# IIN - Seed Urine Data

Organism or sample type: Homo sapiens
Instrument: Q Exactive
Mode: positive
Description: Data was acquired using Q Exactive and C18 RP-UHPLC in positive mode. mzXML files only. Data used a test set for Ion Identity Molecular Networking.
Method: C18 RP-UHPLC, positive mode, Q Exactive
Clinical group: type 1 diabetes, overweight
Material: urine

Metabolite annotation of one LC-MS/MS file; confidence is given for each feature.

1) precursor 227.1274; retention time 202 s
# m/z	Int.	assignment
67.055	100	C5H7+
79.054	126	C6H7+
81.034	133	C5H5O+
81.070	742	C6H9+
85.028	999	C4H5O2+
109.065	157	C7H9O+
121.065	113	C8H9O+
121.101	250	C9H13+
127.039	120	C6H7O3+
129.055	108	C6H9O3+ loss of C6H10O
131.085	106	C10H11+ loss of C2H8O4
145.101	159	C11H13+ loss of CH6O4
149.096	286	C10H13O+ loss of C2H6O3
163.112	144	C11H15O+ loss of CH2O2 + H2O
167.070	508	C9H11O3+ loss of C3H8O
167.107	111	C10H15O2+ loss of C2H4O2
191.106	118	C12H15O2+ loss of 2 H2O
209.117	250	C12H17O3+ loss of H2O
Assignment: Ion formula C12H19O4+; adduct and structure open. (p = 1.00)

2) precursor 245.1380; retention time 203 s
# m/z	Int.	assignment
67.054	97	C5H7+
79.054	96	C6H7+
81.070	205	C6H9+
107.085	221	C8H11+
111.044	91	C6H7O2+
121.101	999	C9H13+
127.039	120	C6H7O3+
129.055	241	C6H9O3+
131.085	249	C10H11+
145.101	153	C11H13+
149.096	583	C10H13O+ loss of C2H8O4
163.112	177	C11H15O+ loss of CH6O4
167.107	959	C10H15O2+ loss of C2H6O3
173.096	113	C12H13O+ loss of H8O4
185.117	382	C10H17O3+ loss of C2H4O2
191.106	352	C12H15O2+ loss of 3 H2O
209.117	550	C12H17O3+ loss of 2 H2O
227.128	431	C12H19O4+ loss of H2O
Assignment: C12H21O5+; most likely C12H20O5 as [M+H]+. No structure assigned. (p = 0.92).
Chance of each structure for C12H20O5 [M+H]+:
- 6-[5-(carboxymethyl)oxolan-2-yl]hexanoic acid, O=C(O)CCCCCC1CCC(CC(=O)O)O1 (0.11)
- other (0.89)

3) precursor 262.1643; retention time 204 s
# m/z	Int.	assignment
81.070	88	C6H9+
107.085	89	C8H11+
121.101	446	C9H13+
129.055	240
131.085	111	C10H11+
133.101	65	C10H13+
145.101	75	C11H13+
149.096	326	C10H13O+
163.112	80	C11H15O+ loss of CH9NO4
167.107	726	C10H15O2+ loss of C2H9NO3
173.096	69
185.117	442	C10H17O3+ loss of C2H7NO2
191.107	256	C12H15O2+ loss of H9NO3
203.107	139
209.117	534	C12H17O3+ loss of 2 H2O + NH3
227.128	999	C12H19O4+ loss of H2O + NH3
228.131	65
245.138	64
Assignment: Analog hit: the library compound | CCCCCCC(C(=O)O)C(O)CC(=O)O | [M+NH4]+ | delta +12.0000 | +C. Formula C12H20O5, [M+NH4]+. Treat the relationship as a lead only.

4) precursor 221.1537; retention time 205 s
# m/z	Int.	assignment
69.070	527	C5H9+
81.070	588	C6H9+
91.054	356	C7H7+
93.070	568	C7H9+
95.085	391	C7H11+
105.033	795	C7H5O+
105.070	504	C8H9+
107.085	454	C8H11+
119.085	772	C9H11+
121.101	512	C9H13+
133.101	518	C10H13+ loss of C4H8O2
139.112	895	C9H15O+ loss of C5H6O
161.132	999	C12H17+ loss of C2H4O2
175.148	321	C13H19+ loss of CH2O2
181.072	306
194.092	840
203.143	438	C14H19O+ loss of H2O
221.154	539	C14H21O2+ (precursor)
Assignment: Ion formula C14H21O2+; adduct and structure open. (p = 1.00)

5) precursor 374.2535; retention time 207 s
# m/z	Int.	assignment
60.081	138	C3H10N+
69.070	102	C5H9+
71.049	45	C4H7O+
79.054	35	C6H7+
81.070	50	C6H9+
83.086	36	C6H11+
85.028	170	C4H5O2+
93.070	88	C7H9+
95.085	55	C7H11+
97.065	77	C6H9O+
107.085	105	C8H11+
109.101	51	C8H13+
135.117	376	C10H15+
144.102	54	C7H14NO2+
153.127	177	C10H17O+
171.138	110	C10H19O2+
297.169	131	C16H25O5+ loss of C3H11NO
374.254	999	C19H36NO6+ (precursor)
Assignment: Level 3: CAR 12:1;O2 | C19H35NO6 | [M+H]+.

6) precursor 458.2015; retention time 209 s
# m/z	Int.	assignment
141.018	82	C6H5O4+
151.075	999	C9H11O2+
175.075	41	C11H11O2+
247.133	347	C15H19O3+
265.143	236	C15H21O4+
Assignment: C21H32NO10+; most likely C21H28O10 as [M+NH4]+. No structure assigned. Likely class: Organooxygen compounds. (p = 1.00).
Chance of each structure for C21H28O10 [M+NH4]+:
- gamma-CEHC glucuronide, Cc1c(OC2OC(C(=O)O)C(O)C(O)C2O)cc2c(c1C)OC(C)(CCC(=O)O)CC2 (0.45)
- other (0.55)

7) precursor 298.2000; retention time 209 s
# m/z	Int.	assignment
60.081	104	C3H10N+
61.040	169
67.054	46	C5H7+
81.070	65	C6H9+
85.028	999	C4H5O2+
93.070	80	C7H9+
95.085	171	C7H11+
105.069	54	C8H9+
107.049	275	C7H7O+
109.101	202	C8H13+
119.085	63	C9H11+
130.049	47	C5H8NO3+
133.065	367	C9H9O+
137.096	69	C9H13O+
159.116	49	C12H15+
239.127	133	C13H19O4+ loss of C3H9N
263.105	58
298.200	468	C16H28NO4+ (precursor)
Assignment: acylcarnitine; CAR 9:2; C16H27NO4; [M+H]+.

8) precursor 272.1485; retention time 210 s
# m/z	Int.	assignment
55.055	242	C4H7+
67.055	59	C5H7+
69.070	59	C5H9+
79.054	46	C6H7+
81.070	68	C6H9+
83.086	96	C6H11+
84.044	456	C4H6NO+
97.101	348	C7H13+
102.055	335	C4H8NO2+
107.085	56	C8H11+
125.096	237	C8H13O+
130.050	932	C5H8NO3+
142.086	77
148.060	999	C5H10NO4+
226.144	86	C12H20NO3+ loss of CH2O2
272.149	175	C13H22NO5+ (precursor)
Assignment: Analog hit: 3-hydroxylauroyl glutamic acid | CCCCCCCCCC(O)CC(=O)NC(CCC(=O)O)C(=O)O | [M+H-H2O]+ | delta -56.0626 | -C4H8. That gives C13H22NO5+. The link is tentative.

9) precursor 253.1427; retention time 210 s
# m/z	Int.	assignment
61.040	374
81.034	421	C5H5O+
81.070	376	C6H9+
93.070	323	C7H9+
105.070	347	C8H9+
133.065	331	C9H9O+
133.101	304	C10H13+
135.080	414	C9H11O+
147.116	397	C11H15+
171.116	531	C13H15+ loss of CH6O4
175.112	500	C12H15O+ loss of C2H6O3
188.071	522
189.127	554	C13H17O+ loss of CH2O2 + H2O
199.111	336	C14H15O+ loss of 3 H2O
206.081	319
211.108	386
217.122	999	C14H17O2+ loss of 2 H2O
235.133	782	C14H19O3+ loss of H2O
Assignment: Ion formula C14H21O4+; adduct and structure open. (p = 1.00)

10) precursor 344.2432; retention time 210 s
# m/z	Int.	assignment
60.081	195	C3H10N+
81.070	519	C6H9+
84.081	326	C5H10N+
85.028	999	C4H5O2+
95.085	297	C7H11+
107.086	197	C8H11+
109.101	183	C8H13+
121.101	206	C9H13+
123.117	300	C9H15+
130.086	307	C6H12NO2+
147.117	190	C11H15+
151.076	195	C9H11O2+
201.147	336
231.032	330
273.167	401
301.095	324
303.085	209
344.242	933	C18H34NO5+ (precursor)
Assignment: CAR 11:1;O, C18H33NO5, [M+H]+; acylcarnitine by its class-specific fragments.

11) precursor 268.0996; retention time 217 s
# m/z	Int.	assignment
56.050	317	C3H6N+
61.011	84	C2H5S+
91.054	630	C7H7+
102.055	59	C4H8NO2+
104.053	999	C4H10NS+
133.032	368	C5H9O2S+
133.101	57
149.096	85
150.058	879	C5H12NO2S+
165.054	175
174.091	256	C11H12NO+ loss of C2H6O2S
187.111	54
203.106	99
207.101	168
220.097	411	C12H14NO3+ loss of CH4S
221.117	57
222.095	127	C12H16NOS+ loss of CH2O2
233.117	102
Assignment: Level 3: C13H17NO3S | [M+H]+ | CSCCC(NC(=O)Cc1ccccc1)C(=O)O or isomer

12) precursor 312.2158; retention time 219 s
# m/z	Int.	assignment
60.081	119	C3H10N+
67.054	63	C5H7+
81.070	78	C6H9+
85.028	999	C4H5O2+
93.070	56	C7H9+
123.117	514	C9H15+
151.112	77	C10H15O+
253.143	169	C14H21O4+ loss of C3H9N
312.216	736	C17H30NO4+ (precursor)
Assignment: [M+H]+ of CAR 10:2, C17H29NO4 (rule-based lipid annotation).

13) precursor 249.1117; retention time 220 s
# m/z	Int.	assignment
85.028	999	C4H5O2+
123.044	55	C7H7O2+
147.080	175	C10H11O+
165.091	118	C10H13O2+ loss of C4H4O2
Assignment: Ion formula C14H17O4+; adduct and structure open. (p = 0.96).
Chance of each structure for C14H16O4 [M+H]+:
- CC(C)c1ccc(C(=O)OC2COC(=O)C2)cc1 (in silico) (0.14)
- CC1=CC(=O)C2C(C)(O1)C1C(=O)C=C(C)OC21C (0.08)
- other (0.78)

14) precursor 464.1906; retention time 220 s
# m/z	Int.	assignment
112.076	44	C6H10NO+
137.060	143	C8H9O2+
152.107	44	C9H14NO+
203.070	999	C12H11O3+
204.074	57
288.159	869	C17H22NO3+
289.162	75
464.191	107	C23H30NO9+ (precursor)
Assignment: C23H30NO9+; most likely C23H29NO9 as [M+H]+. No structure assigned. Likely class: Organooxygen compounds. (p = 0.99).
Chance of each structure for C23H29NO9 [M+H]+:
- COc1cc(C=CC=CC(=O)N2CCCCC2)ccc1OC1OC(C(=O)O)C(O)C(O)C1O (in silico) (0.21)
- COc1ccc(C=CC=CC(=O)N2CCCCC2)cc1OC1OC(C(=O)O)C(O)C(O)C1O (in silico) (0.03)
- other (0.76)

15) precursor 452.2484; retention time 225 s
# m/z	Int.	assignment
71.086	135	C5H11+
81.070	73	C6H9+
85.101	169	C6H13+
93.070	77	C7H9+
95.085	112	C7H11+
99.080	221	C6H11O+
107.085	71	C8H11+
113.096	312	C7H13O+
121.101	97	C9H13+
139.112	291	C9H15O+
141.018	119	C6H5O4+
163.148	100	C12H19+
177.164	70	C13H21+
187.148	133	C14H19+
205.159	272	C14H21O+
223.169	999	C14H23O2+
224.173	70
241.180	206	C14H25O3+
Assignment: C20H38NO10+; most likely C20H34O10 as [M+NH4]+. No structure assigned. (p = 0.95)

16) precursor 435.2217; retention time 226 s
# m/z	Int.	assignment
71.086	213	C5H11+
81.070	117	C6H9+
85.101	267	C6H13+
93.070	110	C7H9+
95.085	170	C7H11+
99.080	336	C6H11O+
107.085	133	C8H11+
109.101	106	C8H13+
113.096	445	C7H13O+
121.101	168	C9H13+
139.112	430	C9H15O+
141.018	135	C6H5O4+
163.148	157	C12H19+
177.164	109	C13H21+
187.148	189	C14H19+
205.159	387	C14H21O+
223.169	999	C14H23O2+
241.179	111	C14H25O3+
Assignment: C20H35O10+; most likely C20H34O10 as [M+H]+. No structure assigned. Likely class: Fatty Acyls. (p = 0.92)

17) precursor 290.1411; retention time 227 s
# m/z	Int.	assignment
61.040	44
71.049	265	C4H7O+
76.022	122	C2H6NS+
81.070	49	C6H9+
93.070	45	C7H9+
95.086	66	C7H11+
109.101	52	C8H13+
118.032	103	C4H8NOS+
122.027	999	C3H8NO2S+
127.112	160	C8H15O+
130.050	58	C5H8NO3+
146.027	78	C5H8NO2S+
164.038	457	C5H10NO3S+
165.091	80	C10H13O2+
166.086	81	C9H12NO2+
184.116	70	C10H18NS+
230.121	77	C11H20NO2S+ loss of C2H4O2
235.133	80
Assignment: C13H24NO4S+; most likely C13H23NO4S as [M+H]+. No structure assigned. (p = 0.92)

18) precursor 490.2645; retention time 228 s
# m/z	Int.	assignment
60.081	71	C3H10N+
69.070	60	C5H9+
85.028	999	C4H5O2+
135.117	50	C10H15+
153.127	138	C10H17O+
157.050	86	C7H9O4+
255.159	307	C14H23O4+
314.232	975	C17H32NO4+
315.236	85
490.264	200	C23H40NO10+ (precursor)
Assignment: Ion formula C23H40NO10+; adduct and structure open. Likely class: Fatty Acyls. (p = 0.94)

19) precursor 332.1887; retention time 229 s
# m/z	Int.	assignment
81.070	406	C6H9+
93.070	210	C7H9+
95.085	377	C7H11+
121.065	235	C8H9O+
131.085	164	C10H11+
135.080	211	C9H11O+
149.132	335	C11H17+
159.117	226	C12H15+
173.132	766	C13H17+
183.117	169	C14H15+
191.143	406	C13H19O+
201.127	500	C14H17O+
209.154	300	C13H21O2+
219.138	999	C14H19O2+
237.148	659	C14H21O3+ loss of C2H9NOS
255.159	794	C14H23O4+ loss of C2H7NS
315.161	331	C16H27O4S+ loss of NH3
332.189	151	C16H30NO4S+ (precursor)
Assignment: Ion formula C16H30NO4S+; adduct and structure open. (p = 0.90)

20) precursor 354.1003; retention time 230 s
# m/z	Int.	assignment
84.081	65	C5H10N+
86.096	178	C5H12N+
112.076	87	C6H10NO+
123.044	85	C7H7O2+
147.044	57	C9H7O2+
152.107	89	C9H14NO+
161.060	98	C10H9O2+
171.044	55	C11H7O2+
189.055	823	C11H9O3+
190.058	48
274.143	999	C16H20NO3+ loss of SO3
275.146	90
354.100	350	C16H20NO6S+ (precursor)
Assignment: C16H20NO6S+; most likely C16H19NO6S as [M+H]+. No structure assigned. (p = 0.99).
Chance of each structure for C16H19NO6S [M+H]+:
- O=C(C=CC=Cc1ccc(O)c(OS(=O)(=O)O)c1)N1CCCCC1 (in silico) (0.08)
- O=C(C=CC=Cc1ccc(OS(=O)(=O)O)c(O)c1)N1CCCCC1 (in silico) (0.07)
- other (0.85)

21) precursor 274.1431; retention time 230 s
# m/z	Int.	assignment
69.070	54	C5H9+
84.081	47	C5H10N+
86.096	178	C5H12N+
112.076	103	C6H10NO+
123.044	135	C7H7O2+
133.065	51	C9H9O+
147.044	90	C9H7O2+
152.107	99	C9H14NO+
161.060	131	C10H9O2+
171.044	84	C11H7O2+
189.054	999	C11H9O3+ loss of C5H11N
190.058	61
274.143	921	C16H20NO3+ (precursor)
Assignment: Ion formula C16H20NO3+; adduct and structure open. Likely class: Piperidines. (p = 1.00)

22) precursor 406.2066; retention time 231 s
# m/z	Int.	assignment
79.054	67	C6H7+
81.070	76	C6H9+
83.049	133	C5H7O+
93.070	154	C7H9+
95.085	62	C7H11+
107.085	63	C8H11+
111.044	267	C6H7O2+
121.065	76	C8H9O+
133.101	65	C10H13+
135.080	61	C9H11O+
135.117	384	C10H15+
139.075	61	C8H11O2+
149.132	118	C11H17+
159.117	72	C12H15+
167.143	151
177.127	239	C12H17O+
195.138	999	C12H19O2+
213.149	88	C12H21O3+
Assignment: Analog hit: 2-[2-[(Z)-pent-2-enyl]-3-[3,4,5-trihydroxy-6-(hydroxymethyl)oxan-2-yl]oxycyclopentyl]acetic acid | CCC=CCC1C(CC(=O)O)CCC1OC1OC(CO)C(O)C(O)C1O | [M+NH4]+ | delta +13.9793 | +O -H2. Likely C18H28O9, observed as [M+NH4]+. The link is tentative.

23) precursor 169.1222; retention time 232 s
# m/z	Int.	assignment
67.055	62	C5H7+
81.070	198	C6H9+ loss of C4H8O2
93.070	201	C7H9+ loss of C3H8O2
95.013	73
95.085	999	C7H11+ loss of C3H6O2
96.089	41
109.101	95	C8H13+ loss of C2H4O2
114.066	42
123.117	378	C9H15+ loss of CH2O2
124.039	41
133.101	41	C10H13+ loss of 2 H2O
151.112	79	C10H15O+ loss of H2O
169.122	56	C10H17O2+ (precursor)
Assignment: C10H17O2+; most likely C10H16O2 as [M+H]+. No structure assigned. (p = 0.96).
Chance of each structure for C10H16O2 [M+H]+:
- 3,6-dimethyl-octahydro-1-benzofuran-2-one, CC1CCC2C(C1)OC(=O)C2C (0.25)
- Iridomyrmecin, CC1CCC2C(C)C(=O)OCC12 (0.13)
- 2-[(1R)-4-methylcyclohex-3-en-1-yl]propanoic acid, CC1=CCC(C(C)C(=O)O)CC1 (0.03)
- CC(C)=CCC1CC(C)C(=O)O1 (in silico) (0.03)
- other (0.56)

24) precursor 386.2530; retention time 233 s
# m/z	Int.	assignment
60.081	190	C3H10N+
67.055	175	C5H7+
70.065	357	C4H8N+
81.070	529	C6H9+
85.029	999	C4H5O2+
93.070	176	C7H9+
95.086	248	C7H11+
105.070	178	C8H9+
119.086	178	C9H11+
123.117	320	C9H15+
133.101	208	C10H13+
161.133	307	C12H17+
172.112	178	C12H14N+
183.117	231	C14H15+
210.140	167	C16H18+•
233.154	170
311.199	452
368.258	487
Assignment: [M+H]+ of CAR 13:2;O2, C20H35NO6 (rule-based lipid annotation).

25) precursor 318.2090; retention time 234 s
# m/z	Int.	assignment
67.055	311	C5H7+
81.070	732	C6H9+
85.065	209	C5H9O+
93.070	353	C7H9+
95.085	762	C7H11+
107.085	379	C8H11+
109.101	365	C8H13+
121.101	499	C9H13+
131.086	218	C10H11+
145.101	220	C11H13+
161.132	256	C12H17+
163.148	999	C12H19+
187.148	701	C14H19+
205.159	531	C14H21O+
223.169	591	C14H23O2+ loss of C2H9NOS
283.172	205	C16H27O2S+ loss of H2O + NH3
301.183	298	C16H29O3S+ loss of NH3
318.209	199	C16H32NO3S+ (precursor)
Assignment: C16H32NO3S+; most likely C16H28O3S as [M+NH4]+. No structure assigned. (p = 0.84)

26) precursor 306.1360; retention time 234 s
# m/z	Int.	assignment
55.018	89	C3H3O+
55.055	49	C4H7+
76.022	218	C2H6NS+
81.070	48	C6H9+
84.044	60	C4H6NO+
95.086	46	C7H11+
97.101	77	C7H13+
118.032	333	C4H8NOS+
125.096	341	C8H13O+
130.050	71	C5H8NO3+
146.027	250	C5H8NO2S+
180.102	999	C10H14NO2+
181.105	187
200.110	232	C10H18NOS+
224.110	61	C12H18NOS+ loss of CH6O4
242.121	58	C12H20NO2S+ loss of CH2O2 + H2O
247.099	42	C11H19O4S+ loss of C2H5NO
260.131	76	C12H22NO3S+ loss of CH2O2
Assignment: C13H24NO5S+; most likely C13H23NO5S as [M+H]+. No structure assigned. Likely class: Carboxylic acids and derivatives. (p = 0.95)

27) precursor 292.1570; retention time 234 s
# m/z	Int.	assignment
69.070	626	C5H9+
81.070	177	C6H9+
83.086	116	C6H11+
93.070	170	C7H9+
95.085	161	C7H11+
97.065	188	C6H9O+
107.085	181	C8H11+
111.117	147	C8H15+
122.027	381	C3H8NO2S+
130.050	283	C5H8NO3+
135.117	709	C10H15+
143.088	231	C8H15S+
151.112	182	C10H15O+
153.127	999	C10H17O+
164.038	132	C5H10NO3S+
171.138	270	C10H19O2+
211.133	131	C12H19O3+ loss of CH7NOS
275.131	369	C13H23O4S+ loss of NH3
Assignment: C13H26NO4S+; most likely C13H25NO4S as [M+H]+. No structure assigned. Likely class: Carboxylic acids and derivatives. (p = 0.98).
Chance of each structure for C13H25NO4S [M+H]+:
- CCCCCCCC(CC(=O)O)SCC(N)C(=O)O (in silico) (0.17)
- other (0.83)

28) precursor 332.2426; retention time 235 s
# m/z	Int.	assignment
60.081	122	C3H10N+
69.070	46	C5H9+
81.070	70	C6H9+
85.028	999	C4H5O2+
93.070	57	C7H9+
95.086	57	C7H11+
103.039	54	C4H7O3+
122.027	59
133.101	46	C10H13+
135.117	55	C10H15+
144.102	41	C7H14NO2+
145.050	121	C6H9O4+
147.117	55	C11H15+
153.127	61	C10H17O+
229.143	95	C12H21O4+
255.159	48	C14H23O4+ loss of C3H11NO
332.243	601	C17H34NO5+ (precursor)
Assignment: Fragments are those of a acylcarnitine. Mass fits CAR 10:0;O, C17H33NO5, as [M+H]+.

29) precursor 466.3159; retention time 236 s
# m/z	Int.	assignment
76.039	392	C2H6NO2+
95.086	99	C7H11+
107.086	100	C8H11+
133.101	128	C10H13+
157.101	100	C12H13+
158.081	184	C7H12NO3+ (piece *C(C)CCC(O)=NCC(=O)O)
159.117	130	C12H15+
199.148	143	C15H19+
209.133	196	C16H17+
211.148	102	C16H19+
213.164	185	C16H21+
223.148	101	C17H19+
227.144	162	C16H19O+
227.180	133	C17H23+
319.241	463	C24H31+
337.252	717	C24H33O+
412.284	999	C26H38NO3+ loss of 3 H2O
413.287	152
Assignment: Putatively glycocholic acid (C26H43NO6, [M+H]+): CC(CCC(O)=NCC(=O)O)C1CCC2C3C(O)CC4CC(O)CCC4(C)C3CC(O)C12C
